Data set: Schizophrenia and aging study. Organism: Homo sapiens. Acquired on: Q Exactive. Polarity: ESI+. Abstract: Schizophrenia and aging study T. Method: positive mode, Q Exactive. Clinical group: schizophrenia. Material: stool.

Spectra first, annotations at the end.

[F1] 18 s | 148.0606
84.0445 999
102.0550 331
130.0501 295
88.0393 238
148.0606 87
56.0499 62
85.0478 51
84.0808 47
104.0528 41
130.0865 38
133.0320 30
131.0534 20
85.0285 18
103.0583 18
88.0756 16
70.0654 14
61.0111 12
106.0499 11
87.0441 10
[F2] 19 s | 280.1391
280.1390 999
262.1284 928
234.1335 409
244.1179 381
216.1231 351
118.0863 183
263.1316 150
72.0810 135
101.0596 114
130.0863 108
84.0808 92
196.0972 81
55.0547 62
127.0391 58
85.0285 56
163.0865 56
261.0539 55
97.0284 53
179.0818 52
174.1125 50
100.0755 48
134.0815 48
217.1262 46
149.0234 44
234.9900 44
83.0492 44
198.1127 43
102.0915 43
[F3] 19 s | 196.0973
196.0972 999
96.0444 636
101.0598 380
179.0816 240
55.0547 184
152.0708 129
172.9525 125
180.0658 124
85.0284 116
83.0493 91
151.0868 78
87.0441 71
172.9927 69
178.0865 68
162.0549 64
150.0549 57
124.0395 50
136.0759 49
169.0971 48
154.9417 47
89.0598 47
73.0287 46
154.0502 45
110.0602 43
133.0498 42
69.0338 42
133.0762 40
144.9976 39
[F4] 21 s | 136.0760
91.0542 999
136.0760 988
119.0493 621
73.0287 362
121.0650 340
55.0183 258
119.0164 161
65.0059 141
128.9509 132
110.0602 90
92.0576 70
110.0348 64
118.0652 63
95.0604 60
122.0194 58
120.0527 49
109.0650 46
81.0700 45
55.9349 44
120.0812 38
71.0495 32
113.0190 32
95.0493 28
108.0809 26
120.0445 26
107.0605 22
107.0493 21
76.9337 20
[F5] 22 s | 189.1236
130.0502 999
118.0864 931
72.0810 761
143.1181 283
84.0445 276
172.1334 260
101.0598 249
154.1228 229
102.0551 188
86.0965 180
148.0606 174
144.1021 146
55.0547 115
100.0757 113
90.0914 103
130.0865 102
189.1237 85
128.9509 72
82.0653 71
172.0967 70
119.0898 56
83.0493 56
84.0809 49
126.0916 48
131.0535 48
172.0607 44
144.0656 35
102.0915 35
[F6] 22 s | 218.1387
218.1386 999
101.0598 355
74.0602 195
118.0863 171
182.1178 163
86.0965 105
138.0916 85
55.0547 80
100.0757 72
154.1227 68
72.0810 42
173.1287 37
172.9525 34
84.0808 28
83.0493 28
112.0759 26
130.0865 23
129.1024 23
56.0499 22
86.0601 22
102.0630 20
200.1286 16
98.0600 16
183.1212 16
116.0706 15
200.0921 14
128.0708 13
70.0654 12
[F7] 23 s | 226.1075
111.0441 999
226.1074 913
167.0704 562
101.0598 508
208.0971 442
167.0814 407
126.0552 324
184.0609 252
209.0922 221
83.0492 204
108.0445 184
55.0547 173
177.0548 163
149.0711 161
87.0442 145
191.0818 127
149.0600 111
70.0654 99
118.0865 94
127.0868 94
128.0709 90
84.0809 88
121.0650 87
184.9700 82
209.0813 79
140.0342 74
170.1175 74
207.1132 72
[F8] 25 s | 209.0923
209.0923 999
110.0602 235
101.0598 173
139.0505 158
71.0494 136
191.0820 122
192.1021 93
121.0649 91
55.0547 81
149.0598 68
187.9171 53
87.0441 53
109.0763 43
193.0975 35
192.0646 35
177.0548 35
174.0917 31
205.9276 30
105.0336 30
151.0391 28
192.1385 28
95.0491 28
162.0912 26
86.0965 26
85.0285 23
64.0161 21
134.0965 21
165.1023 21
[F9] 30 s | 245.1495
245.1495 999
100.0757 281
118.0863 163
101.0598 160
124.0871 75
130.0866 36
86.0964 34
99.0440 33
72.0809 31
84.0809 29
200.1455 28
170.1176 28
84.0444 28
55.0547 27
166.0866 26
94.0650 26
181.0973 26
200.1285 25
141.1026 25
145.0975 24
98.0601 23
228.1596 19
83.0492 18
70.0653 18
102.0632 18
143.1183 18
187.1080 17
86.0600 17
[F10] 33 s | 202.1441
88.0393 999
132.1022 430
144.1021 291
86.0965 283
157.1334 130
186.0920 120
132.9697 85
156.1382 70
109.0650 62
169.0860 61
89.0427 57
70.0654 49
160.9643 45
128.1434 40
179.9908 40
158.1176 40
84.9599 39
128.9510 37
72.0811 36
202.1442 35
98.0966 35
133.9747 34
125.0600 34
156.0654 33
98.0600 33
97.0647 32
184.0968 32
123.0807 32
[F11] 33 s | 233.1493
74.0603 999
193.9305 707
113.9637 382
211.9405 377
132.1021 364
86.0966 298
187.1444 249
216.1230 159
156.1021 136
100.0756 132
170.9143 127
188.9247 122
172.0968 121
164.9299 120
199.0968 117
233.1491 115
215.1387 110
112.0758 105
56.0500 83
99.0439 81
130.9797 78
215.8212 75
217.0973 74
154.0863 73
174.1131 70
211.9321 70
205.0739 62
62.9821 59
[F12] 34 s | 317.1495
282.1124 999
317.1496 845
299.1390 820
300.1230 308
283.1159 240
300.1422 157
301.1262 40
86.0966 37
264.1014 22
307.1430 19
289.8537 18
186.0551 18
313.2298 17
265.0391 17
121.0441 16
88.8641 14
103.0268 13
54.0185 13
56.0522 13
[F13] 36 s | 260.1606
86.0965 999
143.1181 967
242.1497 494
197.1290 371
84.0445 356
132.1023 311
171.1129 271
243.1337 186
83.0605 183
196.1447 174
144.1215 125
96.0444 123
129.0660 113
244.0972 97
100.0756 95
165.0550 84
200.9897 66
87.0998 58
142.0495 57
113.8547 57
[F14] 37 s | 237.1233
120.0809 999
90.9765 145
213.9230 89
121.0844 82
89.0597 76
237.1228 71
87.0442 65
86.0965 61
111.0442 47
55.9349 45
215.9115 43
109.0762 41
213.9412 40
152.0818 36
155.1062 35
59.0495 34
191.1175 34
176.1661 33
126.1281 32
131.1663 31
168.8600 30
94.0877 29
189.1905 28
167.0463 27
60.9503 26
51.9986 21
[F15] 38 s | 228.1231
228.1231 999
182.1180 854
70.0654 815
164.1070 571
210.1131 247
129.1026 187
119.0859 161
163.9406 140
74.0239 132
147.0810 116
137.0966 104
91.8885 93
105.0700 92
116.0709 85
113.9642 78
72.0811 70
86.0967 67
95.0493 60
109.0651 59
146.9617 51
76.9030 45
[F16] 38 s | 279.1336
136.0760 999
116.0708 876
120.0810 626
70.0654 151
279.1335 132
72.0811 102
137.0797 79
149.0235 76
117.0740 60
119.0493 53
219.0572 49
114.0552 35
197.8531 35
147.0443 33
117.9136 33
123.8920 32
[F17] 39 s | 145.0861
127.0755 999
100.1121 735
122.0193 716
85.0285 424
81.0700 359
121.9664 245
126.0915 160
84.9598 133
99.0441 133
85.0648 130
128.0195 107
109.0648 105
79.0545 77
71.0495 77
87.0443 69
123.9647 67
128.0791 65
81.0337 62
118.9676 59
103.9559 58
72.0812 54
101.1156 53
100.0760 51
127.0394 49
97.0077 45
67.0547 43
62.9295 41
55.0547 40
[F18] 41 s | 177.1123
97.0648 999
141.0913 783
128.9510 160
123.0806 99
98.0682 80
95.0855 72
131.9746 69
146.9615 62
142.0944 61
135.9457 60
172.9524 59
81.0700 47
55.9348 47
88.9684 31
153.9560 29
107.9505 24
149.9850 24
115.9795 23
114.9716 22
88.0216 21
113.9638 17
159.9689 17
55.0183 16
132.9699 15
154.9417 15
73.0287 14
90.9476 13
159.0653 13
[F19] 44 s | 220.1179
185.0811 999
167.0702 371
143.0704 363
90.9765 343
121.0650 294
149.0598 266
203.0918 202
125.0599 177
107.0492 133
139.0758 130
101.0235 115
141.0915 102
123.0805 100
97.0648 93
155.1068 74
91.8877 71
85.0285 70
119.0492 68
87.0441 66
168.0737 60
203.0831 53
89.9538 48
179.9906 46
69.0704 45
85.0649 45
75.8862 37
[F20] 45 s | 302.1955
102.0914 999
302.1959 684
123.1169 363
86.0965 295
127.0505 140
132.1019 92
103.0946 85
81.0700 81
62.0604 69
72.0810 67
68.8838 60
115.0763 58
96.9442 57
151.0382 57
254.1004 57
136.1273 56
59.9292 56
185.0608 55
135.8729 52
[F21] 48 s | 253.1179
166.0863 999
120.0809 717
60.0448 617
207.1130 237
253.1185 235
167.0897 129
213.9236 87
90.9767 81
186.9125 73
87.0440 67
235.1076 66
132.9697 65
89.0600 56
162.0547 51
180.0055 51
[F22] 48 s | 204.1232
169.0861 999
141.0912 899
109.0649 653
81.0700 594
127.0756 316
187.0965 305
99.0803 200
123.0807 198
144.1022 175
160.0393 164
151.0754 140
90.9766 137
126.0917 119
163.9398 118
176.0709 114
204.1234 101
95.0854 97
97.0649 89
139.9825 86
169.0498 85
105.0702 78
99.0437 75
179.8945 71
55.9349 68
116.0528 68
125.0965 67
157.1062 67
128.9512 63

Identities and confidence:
F1 (148.0606): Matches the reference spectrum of glutamic acid. Formula C5H9NO4, ion [M+H]+, structure NC(CCC(=O)O)C(=O)O. Class: Organic acids and derivatives > Carboxylic acids and derivatives.
Annotated peaks: 56.0499 = C3H6N+ (loss of C2H4O4); 84.0445 = C4H6NO+ (loss of CH2O2 + H2O); 85.0285 = C4H5O2+ (loss of CH5NO2); 102.0550 = C4H8NO2+ (loss of CH2O2); 130.0501 = C5H8NO3+ (loss of H2O); 148.0606 = C5H10NO4+ precursor
F2 (280.1391): Likely formula C11H21NO7 ([M+H]+, ion C11H22NO7+). Likely class: Carboxylic acids and derivatives.
Annotated peaks: 55.0547 = C4H7+; 72.0810 = C4H10N+; 83.0492 = C5H7O+ (loss of C6H15NO6); 84.0808 = C5H10N+ (loss of C6H12O7); 85.0285 = C4H5O2+ (loss of C7H17NO5); 97.0284 = C5H5O2+ (loss of C6H17NO5); 100.0755 = C5H10NO+ (loss of C6H12O6); 101.0596 = C5H9O2+ (loss of C6H13NO5); 102.0915 = C5H12NO+ (loss of C6H10O6); 118.0863 = C5H12NO2+ (loss of C6H10O5); 127.0391 = C6H7O3+ (loss of C5H15NO4); 130.0863 = C6H12NO2+ (loss of C5H10O5); 134.0815 = C5H12NO3+ (loss of C6H10O4); 149.0234 = C8H5O3+ (loss of C3H17NO4); 174.1125 = C8H16NO3+ (loss of C3H6O4); 196.0972 = C10H14NO3+ (loss of CH8O4); 198.1127 = C10H16NO3+ (loss of CH6O4); 216.1231 = C10H18NO4+ (loss of CH2O2 + H2O); 234.1335 = C10H20NO5+ (loss of CH2O2); 244.1179 = C11H18NO5+ (loss of 2 H2O); 262.1284 = C11H20NO6+ (loss of H2O); 280.1390 = C11H22NO7+ precursor
Possible structures for C11H21NO7 [M+H]+ (probability): N-(1-Deoxy-1-fructosyl)valine, CC(C)C(NCC1(O)OC(CO)C(O)C1O)C(=O)O (15%); CC(C)C(NCC(=O)C(O)C(O)C(O)CO)C(=O)O (8%); N-(1-deoxy-fructopyranos-1-yl)-valine betaine, CC(C)C(NCC1(O)OCC(O)C(O)C1O)C(=O)O (7%); none of these (70%)
F3 (196.0973): The ion is C10H14NO3+. (p = 0.95).
Annotated peaks: 55.0547 = C4H7+ (loss of C6H7NO3); 69.0338 = C4H5O+ (loss of C6H9NO2); 73.0287 = C3H5O2+ (loss of C7H9NO); 83.0493 = C5H7O+ (loss of C5H7NO2); 85.0284 = C4H5O2+ (loss of C6H9NO); 87.0441 = C4H7O2+ (loss of C6H7NO); 89.0598 = C4H9O2+ (loss of C6H5NO); 96.0444 = C5H6NO+ (loss of C5H8O2); 101.0598 = C5H9O2+ (loss of C5H5NO); 110.0602 = C6H8NO+ (loss of C4H6O2); 124.0395 = C6H6NO2+ (loss of C4H8O); 136.0759 = C8H10NO+ (loss of C2H4O2); 150.0549 = C8H8NO2+ (loss of C2H6O); 152.0708 = C8H10NO2+ (loss of C2H4O); 154.0502 = C7H8NO3+ (loss of C3H6); 162.0549 = C9H8NO2+ (loss of CH6O); 178.0865 = C10H12NO2+ (loss of H2O); 180.0658 = C9H10NO3+ (loss of CH4); 196.0972 = C10H14NO3+ precursor
F4 (136.0760): The ion is C8H10NO+. (p = 1.00).
Annotated peaks: 55.0183 = C3H3O+ (loss of C5H7N); 81.0700 = C6H9+ (loss of C2HNO); 91.0542 = C7H7+ (loss of CH3NO); 109.0650 = C7H9O+ (loss of HCN); 110.0602 = C6H8NO+ (loss of C2H2); 118.0652 = C8H8N+ (loss of H2O); 119.0493 = C8H7O+ (loss of NH3); 136.0760 = C8H10NO+ precursor
F5 (189.1236): The ion is C8H17N2O3+. (p = 1.00).
Annotated peaks: 55.0547 = C4H7+ (loss of C4H10N2O3); 72.0810 = C4H10N+ (loss of C4H7NO3); 82.0653 = C5H8N+ (loss of C3H9NO3); 83.0493 = C5H7O+ (loss of C3H10N2O2); 84.0445 = C4H6NO+ (loss of C4H11NO2); 84.0809 = C5H10N+ (loss of C3H7NO3); 86.0965 = C5H12N+ (loss of C3H5NO3); 90.0914 = C4H12NO+ (loss of C4H5NO2); 100.0757 = C5H10NO+ (loss of C3H7NO2); 101.0598 = C5H9O2+ (loss of C3H8N2O); 102.0551 = C4H8NO2+ (loss of C4H9NO); 118.0864 = C5H12NO2+ (loss of C3H5NO); 126.0916 = C7H12NO+ (loss of CH5NO2); 130.0502 = C5H8NO3+ (loss of C3H9N); 130.0865 = C6H12NO2+ (loss of C2H5NO); 143.1181 = C7H15N2O+ (loss of CH2O2); 144.1021 = C7H14NO2+ (loss of CH3NO); 172.0967 = C8H14NO3+ (loss of NH3); 189.1237 = C8H17N2O3+ precursor
F6 (218.1387): The ion is C10H20NO4+. (p = 1.00).
Annotated peaks: 55.0547 = C4H7+ (loss of C6H13NO4); 56.0499 = C3H6N+ (loss of C7H14O4); 72.0810 = C4H10N+ (loss of C6H10O4); 74.0602 = C3H8NO+ (loss of C7H12O3); 83.0493 = C5H7O+ (loss of C5H13NO3); 84.0808 = C5H10N+ (loss of C5H10O4); 86.0601 = C4H8NO+ (loss of C6H12O3); 86.0965 = C5H12N+ (loss of C5H8O4); 98.0600 = C5H8NO+ (loss of C5H12O3); 100.0757 = C5H10NO+ (loss of C5H10O3); 101.0598 = C5H9O2+ (loss of C5H11NO2); 112.0759 = C6H10NO+ (loss of C4H10O3); 116.0706 = C5H10NO2+ (loss of C5H10O2); 118.0863 = C5H12NO2+ (loss of C5H8O2); 130.0865 = C6H12NO2+ (loss of C4H8O2); 138.0916 = C8H12NO+ (loss of C2H8O3); 154.1227 = C9H16NO+ (loss of CH2O2 + H2O); 182.1178 = C10H16NO2+ (loss of 2 H2O); 200.1286 = C10H18NO3+ (loss of H2O); 218.1386 = C10H20NO4+ precursor
F7 (226.1075): The ion is C11H16NO4+.
Annotated peaks: 55.0547 = C4H7+ (loss of C7H9NO4); 70.0654 = C4H8N+ (loss of C7H8O4); 83.0492 = C5H7O+ (loss of C6H9NO3); 84.0809 = C5H10N+ (loss of C6H6O4); 87.0442 = C4H7O2+ (loss of C7H9NO2); 101.0598 = C5H9O2+ (loss of C6H7NO2); 108.0445 = C6H6NO+ (loss of C5H10O3); 111.0441 = C6H7O2+ (loss of C5H9NO2); 118.0865 = C5H12NO2+ (loss of C6H4O2); 121.0650 = C8H9O+ (loss of C3H7NO3); 126.0552 = C6H8NO2+ (loss of C5H8O2); 128.0709 = C6H10NO2+ (loss of C5H6O2); 140.0342 = C6H6NO3+ (loss of C5H10O); 149.0600 = C9H9O2+ (loss of C2H7NO2); 167.0704 = C9H11O3+ (loss of C2H5NO); 170.1175 = C9H16NO2+ (loss of C2O2); 177.0548 = C10H9O3+ (loss of CH7NO); 184.0609 = C8H10NO4+ (loss of C3H6); 208.0971 = C11H14NO3+ (loss of H2O); 209.0813 = C11H13O4+ (loss of NH3); 226.1074 = C11H16NO4+ precursor
F8 (209.0923): The ion is C10H13N2O3+. (p = 1.00).
Annotated peaks: 55.0547 = C4H7+ (loss of C6H6N2O3); 71.0494 = C4H7O+ (loss of C6H6N2O2); 85.0285 = C4H5O2+ (loss of C6H8N2O); 87.0441 = C4H7O2+ (loss of C6H6N2O); 95.0491 = C6H7O+ (loss of C4H6N2O2); 101.0598 = C5H9O2+ (loss of C5H4N2O); 105.0336 = C7H5O+ (loss of C3H8N2O2); 109.0763 = C6H9N2+ (loss of C4H4O3); 110.0602 = C6H8NO+ (loss of C4H5NO2); 121.0649 = C8H9O+ (loss of C2H4N2O2); 134.0965 = C9H12N+ (loss of CHNO3); 139.0505 = C6H7N2O2+ (loss of C4H6O); 149.0598 = C9H9O2+ (loss of CH4N2O); 151.0391 = C8H7O3+ (loss of C2H6N2); 165.1023 = C9H13N2O+ (loss of CO2); 191.0820 = C10H11N2O2+ (loss of H2O); 209.0923 = C10H13N2O3+ precursor
F9 (245.1495): The ion is C11H21N2O4+. (p = 0.98).
Annotated peaks: 55.0547 = C4H7+ (loss of C7H14N2O4); 70.0653 = C4H8N+ (loss of C7H13NO4); 72.0809 = C4H10N+ (loss of C7H11NO4); 83.0492 = C5H7O+ (loss of C6H14N2O3); 84.0444 = C4H6NO+ (loss of C7H15NO3); 84.0809 = C5H10N+ (loss of C6H11NO4); 86.0600 = C4H8NO+ (loss of C7H13NO3); 86.0964 = C5H12N+ (loss of C6H9NO4); 94.0650 = C6H8N+ (loss of C5H13NO4); 98.0601 = C5H8NO+ (loss of C6H13NO3); 99.0440 = C5H7O2+ (loss of C6H14N2O2); 100.0757 = C5H10NO+ (loss of C6H11NO3); 101.0598 = C5H9O2+ (loss of C6H12N2O2); 118.0863 = C5H12NO2+ (loss of C6H9NO2); 130.0866 = C6H12NO2+ (loss of C5H9NO2); 141.1026 = C7H13N2O+ (loss of C4H8O3); 143.1183 = C7H15N2O+ (loss of C4H6O3); 145.0975 = C6H13N2O2+ (loss of C5H8O2); 166.0866 = C9H12NO2+ (loss of C2H9NO2); 170.1176 = C9H16NO2+ (loss of C2H5NO2); 181.0973 = C9H13N2O2+ (loss of C2H8O2); 187.1080 = C8H15N2O3+ (loss of C3H6O); 200.1285 = C10H18NO3+ (loss of CH3NO); 245.1495 = C11H21N2O4+ precursor
F10 (202.1441): Likely formula C10H19NO3 ([M+H]+, ion C10H20NO3+). Likely class: Carboxylic acids and derivatives. (p = 0.95).
Annotated peaks: 70.0654 = C4H8N+ (loss of C6H12O3); 86.0965 = C5H12N+ (loss of C5H8O3); 88.0393 = C3H6NO2+ (loss of C7H14O); 109.0650 = C7H9O+ (loss of C3H11NO2); 128.1434 = C8H18N+ (loss of C2H2O3); 132.1022 = C6H14NO2+ (loss of C4H6O); 144.1021 = C7H14NO2+ (loss of C3H6O); 156.1382 = C9H18NO+ (loss of CH2O2); 202.1442 = C10H20NO3+ precursor
Possible structures for C10H19NO3 [M+H]+ (probability): CC(=O)CCNC(CC(C)C)C(=O)O (in silico) (18%); none of these (82%)
F11 (233.1493): Likely formula C10H20N2O4 ([M+H]+, ion C10H21N2O4+). Likely class: Carboxylic acids and derivatives.
Annotated peaks: 56.0500 = C3H6N+ (loss of C7H15NO4); 74.0603 = C3H8NO+ (loss of C7H13NO3); 86.0966 = C5H12N+ (loss of C5H9NO4); 99.0439 = C5H7O2+ (loss of C5H14N2O2); 100.0756 = C5H10NO+ (loss of C5H11NO3); 112.0758 = C6H10NO+ (loss of C4H11NO3); 132.1021 = C6H14NO2+ (loss of C4H7NO2); 154.0863 = C8H12NO2+ (loss of C2H9NO2); 156.1021 = C8H14NO2+ (loss of C2H7NO2); 172.0968 = C8H14NO3+ (loss of C2H7NO); 174.1131 = C8H16NO3+ (loss of C2H5NO); 187.1444 = C9H19N2O2+ (loss of CH2O2); 215.1387 = C10H19N2O3+ (loss of H2O); 216.1230 = C10H18NO4+ (loss of NH3); 233.1491 = C10H21N2O4+ precursor
F12 (317.1495): The ion is C17H21N2O4+. (p = 0.99).
Annotated peaks: 282.1124 = C17H16NO3+ (loss of H2O + NH3); 299.1390 = C17H19N2O3+ (loss of H2O); 300.1230 = C17H18NO4+ (loss of NH3); 317.1496 = C17H21N2O4+ precursor
F13 (260.1606): Likely formula C11H21N3O4 ([M+H]+, ion C11H22N3O4+). Likely class: Carboxylic acids and derivatives.
Annotated peaks: 83.0605 = C4H7N2+ (loss of C7H15NO4); 84.0445 = C4H6NO+ (loss of C7H16N2O3); 86.0965 = C5H12N+ (loss of C6H10N2O4); 96.0444 = C5H6NO+ (loss of C6H16N2O3); 100.0756 = C5H10NO+ (loss of C6H12N2O3); 129.0660 = C5H9N2O2+ (loss of C6H13NO2); 132.1023 = C6H14NO2+ (loss of C5H8N2O2); 142.0495 = C6H8NO3+ (loss of C5H14N2O); 143.1181 = C7H15N2O+ (loss of C4H7NO3); 171.1129 = C8H15N2O2+ (loss of C3H7NO2); 196.1447 = C10H18N3O+ (loss of CH2O2 + H2O); 197.1290 = C10H17N2O2+ (loss of CH5NO2); 242.1497 = C11H20N3O3+ (loss of H2O); 243.1337 = C11H19N2O4+ (loss of NH3)
Possible structures for C11H21N3O4 [M+H]+ (probability): Gln-Ile, CCC(C)C(NC(=O)C(N)CCC(N)=O)C(=O)O (13%); Gln-Leu, CC(C)CC(NC(=O)C(N)CCC(N)=O)C(=O)O (4%); none of these (83%)
F14 (237.1233): Likely formula C12H16N2O3 ([M+H]+, ion C12H17N2O3+). Likely class: Carboxylic acids and derivatives.
Annotated peaks: 86.0965 = C5H12N+ (loss of C7H5NO3); 87.0442 = C4H7O2+ (loss of C8H10N2O); 109.0762 = C6H9N2+ (loss of C6H8O3); 111.0442 = C6H7O2+ (loss of C6H10N2O); 120.0809 = C8H10N+ (loss of C4H7NO3); 237.1228 = C12H17N2O3+ precursor
F15 (228.1231): Likely formula C11H17NO4 ([M+H]+, ion C11H18NO4+). Likely class: Carboxylic acids and derivatives. (p = 0.93).
Annotated peaks: 70.0654 = C4H8N+ (loss of C7H10O4); 72.0811 = C4H10N+ (loss of C7H8O4); 74.0239 = C2H4NO2+ (loss of C9H14O2); 86.0967 = C5H12N+ (loss of C6H6O4); 95.0493 = C6H7O+ (loss of C5H11NO3); 105.0700 = C8H9+ (loss of C3H9NO4); 109.0651 = C7H9O+ (loss of C4H9NO3); 116.0709 = C5H10NO2+ (loss of C6H8O2); 119.0859 = C9H11+ (loss of C2H7NO4); 137.0966 = C9H13O+ (loss of C2H5NO3); 147.0810 = C10H11O+ (loss of CH7NO3); 164.1070 = C10H14NO+ (loss of CH2O2 + H2O); 182.1180 = C10H16NO2+ (loss of CH2O2); 210.1131 = C11H16NO3+ (loss of H2O); 228.1231 = C11H18NO4+ precursor
F16 (279.1336): C14H18N2O4, seen as [M+H]+. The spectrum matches tyrosyl-proline, NC(Cc1ccc(O)cc1)C(=O)N1CCCC1C(=O)O (MSI level 2). Compound class: Carboxylic acids and derivatives.
Annotated peaks: 70.0654 = C4H8N+ pyrrolinium (proline/pyrrolidine immonium); 72.0811 = C4H10N+; 114.0552 = C5H8NO2+ (*N1CCCC1C(=O)O); 116.0708 = C5H10NO2+ (*N1CCCC1C(=O)O); 119.0493 = C8H7O+ (loss of C6H12N2O3); 120.0810 = C8H10N+ phenylalanine immonium; 136.0760 = C8H10NO+ tyrosine immonium; 147.0443 = C9H7O2+ (loss of C5H12N2O2); 149.0235 = C8H5O3+ (loss of C6H14N2O); 279.1335 = C14H19N2O4+ precursor
F17 (145.0861): Likely formula C7H12O3 ([M+H]+, ion C7H13O3+). (p = 0.91).
Annotated peaks: 55.0547 = C4H7+ (loss of C3H6O3); 67.0547 = C5H7+ (loss of C2H6O3); 71.0495 = C4H7O+ (loss of C3H6O2); 79.0545 = C6H7+ (loss of CH6O3); 81.0337 = C5H5O+ (loss of C2H8O2); 81.0700 = C6H9+ (loss of CH2O2 + H2O); 85.0285 = C4H5O2+ (loss of C3H8O); 85.0648 = C5H9O+ (loss of C2H4O2); 87.0443 = C4H7O2+ (loss of C3H6O); 99.0441 = C5H7O2+ (loss of C2H6O); 109.0648 = C7H9O+ (loss of 2 H2O); 127.0755 = C7H11O2+ (loss of H2O)
F18 (177.1123): Likely formula C8H16O4 ([M+H]+, ion C8H17O4+). (p = 0.95).
Annotated peaks: 81.0700 = C6H9+ (loss of C2H8O4); 95.0855 = C7H11+ (loss of CH6O4); 97.0648 = C6H9O+ (loss of C2H8O3); 123.0806 = C8H11O+ (loss of 3 H2O); 141.0913 = C8H13O2+ (loss of 2 H2O)
Possible structures for C8H16O4 [M+H]+ (probability): CC(O)C1(O)CCC(O)OC1C (in silico) (18%); 2,3-Dihydropyrenophorolic acid, CC(O)CCC(O)CCC(=O)O (4%); none of these (78%)
F19 (220.1179): The ion is C9H18NO5+.
Annotated peaks: 69.0704 = C5H9+ (loss of C4H9NO5); 85.0285 = C4H5O2+ (loss of C5H13NO3); 85.0649 = C5H9O+ (loss of C4H9NO4); 87.0441 = C4H7O2+ (loss of C5H11NO3); 97.0648 = C6H9O+ (loss of C3H9NO4); 101.0235 = C4H5O3+ (loss of C5H13NO2); 107.0492 = C7H7O+ (loss of C2H11NO4); 119.0492 = C8H7O+ (loss of CH11NO4); 121.0650 = C8H9O+ (loss of CH9NO4); 123.0805 = C8H11O+ (loss of CH7NO4); 125.0599 = C7H9O2+ (loss of C2H9NO3); 139.0758 = C8H11O2+ (loss of CH7NO3); 141.0915 = C8H13O2+ (loss of CH5NO3); 143.0704 = C7H11O3+ (loss of C2H7NO2); 149.0598 = C9H9O2+ (loss of H9NO3); 167.0702 = C9H11O3+ (loss of 2 H2O + NH3); 185.0811 = C9H13O4+ (loss of H2O + NH3); 203.0918 = C9H15O5+ (loss of NH3)
F20 (302.1955): The ion is C15H28NO5+.
Annotated peaks: 62.0604 = C2H8NO+; 72.0810 = C4H10N+; 81.0700 = C6H9+; 86.0965 = C5H12N+; 102.0914 = C5H12NO+; 115.0763 = C6H11O2+ (loss of C9H17NO3); 123.1169 = C9H15+ (loss of C6H13NO5); 132.1019 = C6H14NO2+ (loss of C9H14O3); 151.0382 = C8H7O3+ (loss of C7H21NO2); 302.1959 = C15H28NO5+ precursor
Possible structures for C15H27NO5 [M+H]+ (probability): CC1(C)CC(OC(=O)CCC(=O)O)CC(C)(C)N1CCO (15%); none of these (85%)
F21 (253.1179): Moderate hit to Ser-phe, NC(CO)C(=O)NC(Cc1ccccc1)C(=O)O; C12H16N2O4 as [M+H]+. The formula is firmer than the structure. Class: Organic acids and derivatives / Carboxylic acids and derivatives.
Annotated peaks: 60.0448 = C2H6NO+ (loss of C10H11NO3); 120.0809 = C8H10N+ (loss of C4H7NO4); 166.0863 = C9H12NO2+ (loss of C3H5NO2); 207.1130 = C11H15N2O2+ (loss of CH2O2); 235.1076 = C12H15N2O3+ (loss of H2O); 253.1185 = C12H17N2O4+ precursor
F22 (204.1232): The ion is C9H18NO4+.
Annotated peaks: 81.0700 = C6H9+ (loss of C3H9NO4); 95.0854 = C7H11+ (loss of C2H7NO4); 97.0649 = C6H9O+ (loss of C3H9NO3); 99.0437 = C5H7O2+ (loss of C4H11NO2); 99.0803 = C6H11O+ (loss of C3H7NO3); 105.0702 = C8H9+ (loss of CH9NO4); 109.0649 = C7H9O+ (loss of C2H9NO3); 123.0807 = C8H11O+ (loss of CH7NO3); 125.0965 = C8H13O+ (loss of CH5NO3); 127.0756 = C7H11O2+ (loss of C2H7NO2); 141.0912 = C8H13O2+ (loss of CH5NO2); 151.0754 = C9H11O2+ (loss of 2 H2O + NH3); 169.0861 = C9H13O3+ (loss of H2O + NH3); 187.0965 = C9H15O4+ (loss of NH3); 204.1234 = C9H18NO4+ precursor
